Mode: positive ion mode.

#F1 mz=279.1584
149.023 100 C8H5O3+
Result: Likely formula C16H22O4 ([M+H]+, ion C16H23O4+). Elutes at 505 s.
Ranked candidates for C16H22O4 [M+H]+: Dibutyl phthalate, CCCCOC(=O)c1ccccc1C(=O)OCCCC: 0.30; Octyl hydrogen phthalate, CCCCCCCCOC(=O)c1ccccc1C(=O)O: 0.06; Diisobutyl phthalate, CC(C)COC(=O)c1ccccc1C(=O)OCC(C)C: 0.06; not listed: 0.58

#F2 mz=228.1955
95.085 73 C7H11+
97.101 24 C7H13+
109.101 70 C8H13+
133.101 20 C10H13+ loss of C3H13NO2
151.148 16 C11H19+ loss of C2H7NO2
175.148 100 C13H19+ loss of 2 H2O + NH3
193.159 48 C13H21O+ loss of H2O + NH3
210.186 77 C13H24NO+ loss of H2O
211.170 23 C13H23O2+ loss of NH3
228.196 41 C13H26NO2+ precursor
Result: The ion is C13H26NO2+. Elutes at 614 s.

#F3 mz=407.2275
108.977 7 C2H5OS2+
136.973 100 C3H5O2S2+
164.967 15 C4H5O3S2+
182.978 15 C4H7O4S2+
322.817 11
Result: Likely formula C20H38O4S2 ([M+H]+, ion C20H39O4S2+). Elutes at 677 s.
Ranked candidates for C20H38O4S2 [M+H]+: CCCCC(CC)COC(=O)CSSCC(=O)OCC(CC)CCCC: 0.08; CC(C)CCCCCOC(=O)CSSCC(=O)OCCCCCC(C)C: 0.05; CCCCCCCCCCCCCCCCOC(=O)CSSCC(=O)O (in silico): 0.04; CC(C)CCC(C)COC(=O)CSSCC(=O)OCC(C)CCC(C)C: 0.03; CCCCC(CCC)OC(=O)CSSCC(=O)OC(CCC)CCCC: 0.03; not listed: 0.77

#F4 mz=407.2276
108.977 7 C2H5OS2+
136.973 100 C3H5O2S2+
164.967 10 C4H5O3S2+
182.978 14 C4H7O4S2+
322.816 11
Result: Likely formula C20H38O4S2 ([M+H]+, ion C20H39O4S2+). Elutes at 687 s.
Ranked candidates for C20H38O4S2 [M+H]+: CCCCC(CC)COC(=O)CSSCC(=O)OCC(CC)CCCC: 0.08; CC(C)CCCCCOC(=O)CSSCC(=O)OCCCCCC(C)C: 0.05; CCCCCCCCCCCCCCCCOC(=O)CSSCC(=O)O (in silico): 0.04; CC(C)CCC(C)COC(=O)CSSCC(=O)OCC(C)CCC(C)C: 0.03; CCCCC(CCC)OC(=O)CSSCC(=O)OC(CCC)CCCC: 0.03; not listed: 0.77

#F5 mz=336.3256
95.085 16 C7H11+
97.101 12 C7H13+
109.101 17 C8H13+
111.117 10 C8H15+
123.117 12 C9H15+
128.107 10 C7H14NO+
135.117 9 C10H15+
301.289 49 C22H37+ loss of H2O + NH3
319.299 100 C22H39O+ loss of NH3
336.326 92 C22H42NO+ precursor
Result: The ion is C22H42NO+. Elutes at 725 s.

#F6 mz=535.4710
95.085 28 C7H11+
97.101 15 C7H13+
109.101 32 C8H13+
121.101 21 C9H13+
123.117 13 C9H15+
135.117 18 C10H15+
191.180 12 C14H23+
209.190 23 C14H25O+
253.253 10 C17H33O+
535.472 100 C34H63O4+ precursor
Result: The ion is C34H63O4+. Elutes at 813 s.

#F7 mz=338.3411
95.085 10
97.101 16 C7H13+
111.117 12 C8H15+
114.091 11 C6H12NO+
128.107 10 C7H14NO+
135.117 11 C10H15+
149.133 11 C11H17+
303.305 33 C22H39+ loss of H2O + NH3
321.316 37 C22H41O+ loss of NH3
338.342 100 C22H44NO+ precursor
Result: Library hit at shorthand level: FA 22:1 amide | C22H43NO | [M+H]+. Elutes at 824 s.

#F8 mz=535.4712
95.085 29 C7H11+
97.101 17 C7H13+
109.101 30 C8H13+
121.101 24 C9H13+
123.117 16 C9H15+
135.117 19 C10H15+
191.180 12 C14H23+
209.190 22 C14H25O+
253.253 10 C17H33O+
535.472 100 C34H63O4+ precursor
Result: The ion is C34H63O4+. Elutes at 826 s.

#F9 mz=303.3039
95.085 5 C7H11+
107.085 3 C8H11+
109.101 4 C8H13+
121.101 9 C9H13+
135.117 14 C10H15+
149.133 11 C11H17+
163.148 7 C12H19+
177.164 4 C13H21+
191.180 3 C14H23+
303.305 100 C22H39+ precursor
Result: The ion is C22H39+. Possibly formed in the source. Elutes at 829 s.

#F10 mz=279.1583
149.023 100 C8H5O3+
Result: Likely formula C16H22O4 ([M+H]+, ion C16H23O4+). Elutes at 833 s.
Ranked candidates for C16H22O4 [M+H]+: Dibutyl phthalate, CCCCOC(=O)c1ccccc1C(=O)OCCCC: 0.35; Octyl hydrogen phthalate, CCCCCCCCOC(=O)c1ccccc1C(=O)O: 0.06; Diisobutyl phthalate, CC(C)COC(=O)c1ccccc1C(=O)OCC(C)C: 0.06; not listed: 0.53

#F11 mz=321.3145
95.085 11 C7H11+
97.101 14 C7H13+
109.101 12 C8H13+
111.117 10 C8H15+
121.101 5 C9H13+
123.117 7 C9H15+
135.117 7 C10H15+
149.132 6 C11H17+
303.305 22 C22H39+ loss of H2O
321.315 100 C22H41O+ precursor
Result: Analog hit: Lactobacillic acid | CCCCCCC1CC1CCCCCCCCCC(=O)O | [M+H-H2O]+ | delta +42.0470 | +C3H6. That gives C22H41O+. Elutes at 836 s.

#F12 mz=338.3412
95.085 19 C7H11+
97.101 31 C7H13+
111.117 21 C8H15+
114.091 20 C6H12NO+
128.107 17 C7H14NO+
135.117 22 C10H15+
149.133 20 C11H17+
303.305 46 C22H39+ loss of H2O + NH3
321.315 39 C22H41O+ loss of NH3
338.342 100 C22H44NO+ precursor
Result: Likely formula C22H43NO ([M+H]+, ion C22H44NO+). Elutes at 842 s.

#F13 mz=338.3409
95.085 5
97.101 8 C7H13+
109.101 5 C8H13+
111.117 6 C8H15+
114.091 6 C6H12NO+
135.117 6 C10H15+
149.133 5 C11H17+
303.305 17 C22H39+ loss of H2O + NH3
321.315 18 C22H41O+ loss of NH3
338.342 100 C22H44NO+ precursor
Result: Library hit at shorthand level: FA 22:1 amide | C22H43NO | [M+H]+. The chain is known only by its carbons and double bonds. Elutes at 857 s.

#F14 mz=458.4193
156.138 18 C9H18NO+
174.149 100 C9H20NO2+
325.310 57 C21H41O2+
440.410 6 C27H54NO3+ loss of H2O
458.421 74 C27H56NO4+ precursor
Result: Likely formula C27H55NO4 ([M+H]+, ion C27H56NO4+). Class: Fatty Acyls. Elutes at 875 s.
Ranked candidates for C27H55NO4 [M+H]+: CCCCCCCCCCCCCCCCCC(=O)OC(C)CN(CC(C)O)CC(C)O (in silico): 0.10; not listed: 0.90

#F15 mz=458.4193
156.138 13 C9H18NO+
174.149 94 C9H20NO2+
325.310 50 C21H41O2+
440.410 6 C27H54NO3+ loss of H2O
458.420 100 C27H56NO4+ precursor
Result: Likely formula C27H55NO4 ([M+H]+, ion C27H56NO4+). Elutes at 882 s.
Ranked candidates for C27H55NO4 [M+H]+: CCCCCCCCCCCCCCCCCC(=O)OC(C)CN(CC(C)O)CC(C)O (in silico): 0.10; not listed: 0.90

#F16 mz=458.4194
156.138 10 C9H18NO+
174.149 65 C9H20NO2+
325.310 67 C21H41O2+
440.410 5 C27H54NO3+ loss of H2O
458.421 100 C27H56NO4+ precursor
Result: Likely formula C27H55NO4 ([M+H]+, ion C27H56NO4+). Class: Fatty Acyls. Elutes at 895 s.
Ranked candidates for C27H55NO4 [M+H]+: CCCCCCCCCCCCCCCCCC(=O)OC(C)CN(CC(C)O)CC(C)O (in silico): 0.10; not listed: 0.90

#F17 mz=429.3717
149.096 6 C10H13O+
163.112 18 C11H15O+
165.091 100 C10H13O2+
177.091 8 C11H13O2+
191.107 10 C12H15O2+
205.122 13 C13H17O2+
219.138 11 C14H19O2+
233.154 6 C15H21O2+
401.341 5 C27H45O2+ loss of C2H4
429.373 55 C29H49O2+ precursor
Result: The ion is C29H49O2+. Class: Prenol lipids. Elutes at 949 s.

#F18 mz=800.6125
141.869 5
184.073 100 C5H15NO4P+
210.750 5
222.091 7 C15H12NO+
331.091 6
471.272 7
569.617 6
639.999 5
712.487 22
713.491 100
Result: The ion is best explained as C45H87NO8P+. Elutes at 965 s.

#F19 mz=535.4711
95.085 30 C7H11+
97.101 16 C7H13+
109.101 29 C8H13+
121.101 23 C9H13+
123.117 13 C9H15+
135.117 20 C10H15+
191.180 12 C14H23+
209.190 23 C14H25O+
253.253 9 C17H33O+
535.472 100 C34H63O4+ precursor
Result: The ion is C34H63O4+. Elutes at 1078 s.

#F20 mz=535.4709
95.085 34 C7H11+
97.101 18 C7H13+
109.101 35 C8H13+
121.101 22 C9H13+
123.117 15 C9H15+
135.117 18 C10H15+
191.179 11 C14H23+
209.190 23 C14H25O+
253.253 10 C17H33O+
535.472 100 C34H63O4+ precursor
Result: The ion is C34H63O4+. Class: Glycerolipids. Elutes at 1090 s.

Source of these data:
Sample origin: Homo sapiens
MS platform: LTQ Velos ETD
Preparation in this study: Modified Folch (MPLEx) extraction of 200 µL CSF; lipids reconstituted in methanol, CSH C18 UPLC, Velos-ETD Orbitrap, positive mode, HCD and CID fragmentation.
Method: lipidomics LC-MS/MS positive mode
Material: cerebrospinal fluid
Clinical group: undiagnosed disease patient or family member
Project: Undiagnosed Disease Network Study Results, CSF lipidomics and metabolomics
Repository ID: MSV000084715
